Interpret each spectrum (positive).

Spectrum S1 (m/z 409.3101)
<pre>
409.3099[83] (C28H41O2+ precursor)
341.2473[5] (C23H33O2+)
285.1845[7] (C19H25O2+)
273.1844[18] (C18H25O2+)
259.1692[7] (C17H23O2+)
245.1532[14] (C16H21O2+)
231.1372[17]
219.1385[6] (C14H19O2+)
217.1225[18] (C14H17O2+)
205.1224[22] (C13H17O2+)
203.1797[8] (C15H23+)
203.1068[64] (C13H15O2+)
193.1227[14] (C12H17O2+)
191.1066[69] (C12H15O2+)
189.1650[6] (C14H21+)
189.0913[10] (C12H13O2+)
179.1070[11] (C11H15O2+)
177.0907[6] (C11H13O2+)
165.0911[42] (C10H13O2+)
163.1488[8] (C12H19+)
151.0755[100] (C9H11O2+)
149.1326[21] (C11H17+)
147.1175[7] (C11H15+)
137.1327[11] (C10H17+)
135.1170[14] (C10H15+)
133.1009[5] (C10H13+)
123.1169[15] (C9H15+)
121.1014[23] (C9H13+)
119.0860[8] (C9H11+)
109.1017[32] (C8H13+)
107.0859[19] (C8H11+)
95.0860[36] (C7H11+)
93.0704[10] (C7H9+)
81.0705[58] (C6H9+)
69.0705[10] (C5H9+)
67.0548[5] (C5H7+)
</pre>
Ion formula C28H41O2+; adduct and structure open. Class: Prenol lipids. It comes off at 442 s.
Possible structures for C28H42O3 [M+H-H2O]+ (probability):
  0.12 13'-Hydroxy-gamma-tocotrienol, CC(=CCCC(C)=CCCC(C)=CCCC1(C)CCc2cc(O)c(C)c(C)c2O1)CO
  0.88 something else

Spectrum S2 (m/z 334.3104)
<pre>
334.3105[100] (C22H40NO+ precursor)
310.2299[1]
310.1967[2]
182.1539[2] (C11H20NO+)
170.9480[1]
166.1217[1]
142.1229[1] (C8H16NO+)
135.1170[2] (C10H15+)
123.1176[2] (C9H15+)
121.1014[2] (C9H13+)
119.0858[1] (C9H11+)
110.0603[1] (C6H8NO+)
109.1015[7] (C8H13+)
109.0649[1] (C7H9O+)
107.0859[3] (C8H11+)
107.0495[2] (C7H7O+)
98.9959[1]
98.0609[1] (C5H8NO+)
97.1018[3] (C7H13+)
95.0860[13] (C7H11+)
95.0498[1] (C6H7O+)
93.0703[2] (C7H9+)
83.0859[5] (C6H11+)
81.0705[14] (C6H9+)
81.0341[4] (C5H5O+)
79.0548[3] (C6H7+)
74.0969[2] (C4H12N+)
72.0450[1] (C3H6NO+)
71.0863[1] (C5H11+)
69.0706[7] (C5H9+)
67.0550[12] (C5H7+)
57.0707[14] (C4H9+)
55.0550[5] (C4H7+)
</pre>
Ion formula C22H40NO+; adduct and structure open. Class: Fatty Acyls. It comes off at 410 s.

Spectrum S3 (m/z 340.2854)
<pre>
340.2848[100] (C20H38NO3+ precursor)
322.2619[16]
310.2119[8]
310.1804[7]
298.2737[13] (C18H36NO2+)
280.2641[12] (C18H34NO+)
111.1173[7] (C8H15+)
109.8769[5]
97.1015[11] (C7H13+)
95.0859[12] (C7H11+)
83.0861[11] (C6H11+)
81.0705[9] (C6H9+)
69.0706[13] (C5H9+)
62.0396[5]
60.0451[20] (C2H6NO+)
57.0707[8] (C4H9+)
55.0551[7] (C4H7+)
</pre>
Ion formula C20H38NO3+; adduct and structure open. It comes off at 357 s.

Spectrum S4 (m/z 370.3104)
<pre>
370.3122[17] (C25H40NO+ precursor)
335.7192[6]
332.2875[6]
304.1011[5]
300.2409[6]
172.0730[5]
136.0430[9]
135.0449[22]
112.0766[6] (C6H10NO+)
109.1021[6] (C8H13+)
108.0816[23] (C7H10N+)
98.0970[7] (C6H12N+)
95.0865[6] (C7H11+)
91.0547[100] (C7H7+)
86.0972[20] (C5H12N+)
84.0817[7] (C5H10N+)
81.0706[7] (C6H9+)
72.9486[5]
69.0709[10] (C5H9+)
53.9465[4]
</pre>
Ion formula C25H40NO+; adduct and structure open. It comes off at 359 s.

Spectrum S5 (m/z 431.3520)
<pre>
431.3534[17] (C28H47O3+ precursor)
413.3409[3]
263.2733[1]
231.1377[6] (C15H19O2+)
229.1244[2]
221.1177[12] (C13H17O3+)
217.1223[7] (C14H17O2+)
205.1222[5] (C13H17O2+)
203.1067[5] (C13H15O2+)
192.1092[1]
191.1064[9] (C12H15O2+)
189.0919[2]
177.0909[5] (C11H13O2+)
175.1130[1]
165.0913[2]
151.0755[100] (C9H11O2+)
137.1322[1]
135.1172[1]
135.0805[2]
123.1170[2]
121.1017[1]
111.1173[3]
111.0809[3]
109.1016[3]
107.0863[1]
97.1016[3]
95.0863[5] (C7H11+)
93.0700[1]
85.0656[1]
83.0862[6] (C6H11+)
81.0705[3]
71.0863[2]
69.0707[6] (C5H9+)
57.0707[3]
55.0551[1]
</pre>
Ion formula C28H47O3+; adduct and structure open. Class: Prenol lipids. It comes off at 361 s.

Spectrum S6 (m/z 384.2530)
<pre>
384.2532[47] (C24H34NO3+ precursor)
381.6555[6]
310.2132[9]
283.1710[14]
219.2085[6]
187.0766[12] (C12H11O2+)
175.0763[6] (C11H11O2+)
161.0603[16] (C10H9O2+)
135.0441[100] (C8H7O2+)
131.0498[15] (C9H7O+)
123.0446[7] (C7H7O2+)
103.0545[5]
99.8914[4]
86.0970[28] (C5H12N+)
67.0552[6] (C5H7+)
57.0708[14] (C4H9+)
</pre>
guineensine, C24H33NO3, [M+H]+, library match (level 2). SMILES C(=CC=CCCCCCCC=Cc1ccc2c(c1)OCO2)C(=O)NCC(C)C Chain isomers are possible. (Organoheterocyclic compounds > Benzodioxoles). It comes off at 364 s.

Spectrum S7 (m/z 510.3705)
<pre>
510.3723[14] (C29H53NO4P+ precursor)
369.3527[33] (C27H45+)
237.0714[5]
175.1478[11] (C13H19+)
161.1327[10] (C12H17+)
149.1321[8] (C11H17+)
147.1172[26] (C11H15+)
142.0265[100] (C2H9NO4P+)
135.1170[16] (C10H15+)
109.1012[12] (C8H13+)
95.0859[8] (C7H11+)
83.0862[7] (C6H11+)
81.0705[11] (C6H9+)
71.0864[6] (C5H11+)
57.0702[5]
</pre>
[M+H]+ of C29H52NO4P; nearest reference O(CCN)P(=O)(O)OC1CCC2(C)C(=CCC3C2CCC2(C)C(C(C)CCCC(C)C)CCC32)C1, or a close isomer. It comes off at 371 s.

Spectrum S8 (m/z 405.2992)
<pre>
405.2951[13]
387.2870[11]
236.0917[3]
205.1231[11] (C13H17O2+)
191.1064[20] (C12H15O2+)
177.0913[4]
152.0784[4]
151.0755[100] (C9H11O2+)
150.0683[3]
146.9323[3]
92.0245[3]
67.9550[3]
</pre>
Ion formula C25H41O4+; adduct and structure open. Class: Prenol lipids. It comes off at 365 s.

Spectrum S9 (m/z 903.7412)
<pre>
903.7340[21] (C57H100NaO6+ precursor)
642.4294[9]
623.4988[17]
621.4843[18] (C39H66NaO4+)
601.5172[12] (C37H70NaO4+)
466.7036[8]
427.0807[8]
305.6765[7]
234.9128[8]
210.7530[8]
190.9801[7]
163.1464[7]
149.1325[10] (C11H17+)
147.1168[7] (C11H15+)
135.1171[11] (C10H15+)
133.1011[15] (C10H13+)
123.1168[21] (C9H15+)
121.1017[21] (C9H13+)
119.0858[14] (C9H11+)
109.1017[29] (C8H13+)
107.0859[25] (C8H11+)
105.0704[10] (C8H9+)
97.1016[27] (C7H13+)
95.0861[100] (C7H11+)
93.0705[46] (C7H9+)
91.0548[7] (C7H7+)
83.0861[34] (C6H11+)
81.0705[94] (C6H9+)
79.0549[24] (C6H7+)
71.0862[8] (C5H11+)
71.0499[6] (C4H7O+)
69.0707[48] (C5H9+)
67.0550[74] (C5H7+)
57.0705[7] (C4H9+)
55.0551[16] (C4H7+)
</pre>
C57H100NaO6+; most likely C57H100O6 as [M+Na]+. No structure assigned. Class: Glycerolipids. It comes off at 553 s.

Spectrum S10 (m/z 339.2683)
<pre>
339.2684[100] (C24H35O+ precursor)
321.2586[59] (C24H33+)
311.2738[15] (C23H35+)
271.9030[7]
268.1769[6]
243.0148[7]
225.1653[8]
213.1642[10] (C16H21+)
211.1501[12]
149.1325[9] (C11H17+)
147.1176[7] (C11H15+)
145.1012[9] (C11H13+)
135.1169[11] (C10H15+)
109.1021[10] (C8H13+)
95.0861[13] (C7H11+)
83.0868[6]
81.0706[7] (C6H9+)
69.0706[6] (C5H9+)
</pre>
Ion formula C24H35O+; adduct and structure open. Class: Steroids and steroid derivatives. It comes off at 401 s.
Possible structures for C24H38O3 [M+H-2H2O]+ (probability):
  0.26 CC(CCC=O)C1CCC2C3CCC4CC(O)CCC4(C)C3CC(=O)C12C
  0.09 CC(CCC(=O)O)C1CCC2C3CCC4CCCCC4(C)C3CC(=O)C12C
  0.06 CC(CCC=O)C1CCC2C3C(=O)CC4CC(O)CCC4(C)C3CCC12C
  0.05 CC(CCC(=O)O)C1CCC2C3C(=O)CC4CCCCC4(C)C3CCC12C
  0.03 CC(CC(=O)C(=O)O)C1CCC2C3CCC4CCCCC4(C)C3CCC12C
  0.51 something else

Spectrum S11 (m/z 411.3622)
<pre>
411.3623[92] (C29H47O+ precursor)
393.3516[40] (C29H45+)
283.2419[13] (C21H31+)
243.2109[19] (C18H27+)
231.2108[12] (C17H27+)
229.1954[21] (C17H25+)
217.1951[22] (C16H25+)
215.1794[20] (C16H23+)
205.1951[15] (C15H25+)
203.1795[58] (C15H23+)
201.1638[26] (C15H21+)
193.1588[12] (C13H21O+)
191.1794[26] (C14H23+)
189.1638[32] (C14H21+)
187.1482[21] (C14H19+)
177.1638[44] (C13H21+)
175.1481[36] (C13H19+)
173.1326[15] (C13H17+)
163.1482[34] (C12H19+)
161.1325[34] (C12H17+)
159.1169[14] (C12H15+)
149.1325[40] (C11H17+)
147.1169[24] (C11H15+)
137.1326[11] (C10H17+)
135.1169[38] (C10H15+)
133.1013[38] (C10H13+)
123.1171[30] (C9H15+)
121.1014[45] (C9H13+)
119.0859[28] (C9H11+)
109.1015[100] (C8H13+)
107.0859[34] (C8H11+)
97.1017[14] (C7H13+)
95.0860[96] (C7H11+)
93.0704[12] (C7H9+)
81.0705[38] (C6H9+)
69.0706[12] (C5H9+)
</pre>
Ion formula C29H47O+; adduct and structure open. Class: Prenol lipids. It comes off at 395 s.

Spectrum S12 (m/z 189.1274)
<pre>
189.1277[100] (C13H17O+ precursor)
174.1040[15] (C12H14O+•)
172.0870[3]
171.1170[1] (C13H15+)
161.1328[3] (C12H17+)
159.0800[1] (C11H11O+)
148.0872[2]
147.1170[3] (C11H15+)
133.1015[4] (C10H13+)
121.9719[1]
119.0858[3] (C9H11+)
107.0860[1] (C8H11+)
107.0606[2]
95.0859[1] (C7H11+)
67.0859[1]
</pre>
Ion formula probably C13H17O+. It comes off at 383 s.

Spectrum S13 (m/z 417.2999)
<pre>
417.2979[9] (C26H41O4+ precursor)
399.2886[16]
381.2774[4]
288.8495[3]
219.1394[5]
217.1225[3]
209.9146[3]
205.1234[18] (C13H17O2+)
203.1438[4]
203.1064[7] (C13H15O2+)
201.1272[3]
199.1119[5] (C14H15O+)
191.1072[11] (C12H15O2+)
187.1118[3]
178.1153[3]
177.0914[15] (C11H13O2+)
175.1120[7] (C12H15O+)
165.0913[100] (C10H13O2+)
165.0230[3]
163.1117[5] (C11H15O+)
161.1331[4]
159.1172[3]
149.1312[3]
149.0963[14] (C10H13O+)
135.1167[6] (C10H15+)
123.1173[5] (C9H15+)
121.1015[5] (C9H13+)
115.9647[4]
109.1017[8] (C8H13+)
107.0861[6] (C8H11+)
95.0860[10] (C7H11+)
83.0861[8] (C6H11+)
81.0704[9] (C6H9+)
70.0046[3]
69.0704[6] (C5H9+)
55.0551[3]
</pre>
Ion formula C26H41O4+; adduct and structure open. Class: Prenol lipids. It comes off at 376 s.

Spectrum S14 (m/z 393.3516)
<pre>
393.3515[100] (C29H45+ precursor)
323.2726[7]
311.2745[8] (C23H35+)
297.2577[12] (C22H33+)
283.2398[9]
269.2271[9] (C20H29+)
255.2116[10] (C19H27+)
243.2115[10] (C18H27+)
231.2117[8] (C17H27+)
229.1950[13] (C17H25+)
217.1953[10] (C16H25+)
215.1800[15] (C16H23+)
203.1793[18] (C15H23+)
201.1641[22] (C15H21+)
189.1641[14] (C14H21+)
187.1490[10] (C14H19+)
177.1641[22] (C13H21+)
175.1487[9] (C13H19+)
173.1323[10] (C13H17+)
163.1484[20] (C12H19+)
161.1327[8] (C12H17+)
159.1170[10] (C12H15+)
149.1328[12] (C11H17+)
147.1168[11] (C11H15+)
145.1013[8] (C11H13+)
135.1170[14] (C10H15+)
133.1014[15] (C10H13+)
123.1170[17] (C9H15+)
121.1014[16] (C9H13+)
119.0859[10] (C9H11+)
109.1017[37] (C8H13+)
107.0861[18] (C8H11+)
97.1017[6] (C7H13+)
95.0861[36] (C7H11+)
93.0701[6] (C7H9+)
81.0704[18] (C6H9+)
</pre>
Ion formula probably C29H45+. Possibly an in-source product of S11. It comes off at 396 s.

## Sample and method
Source: Homo sapiens
Mass spectrometer: Q Exactive
Material: feces
Clinical group: rheumatoid arthritis
Method: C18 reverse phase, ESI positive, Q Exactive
Time: visit T1
Extract: methanol-water (1:1)
Treatment: anti-inflammatory diet
Study: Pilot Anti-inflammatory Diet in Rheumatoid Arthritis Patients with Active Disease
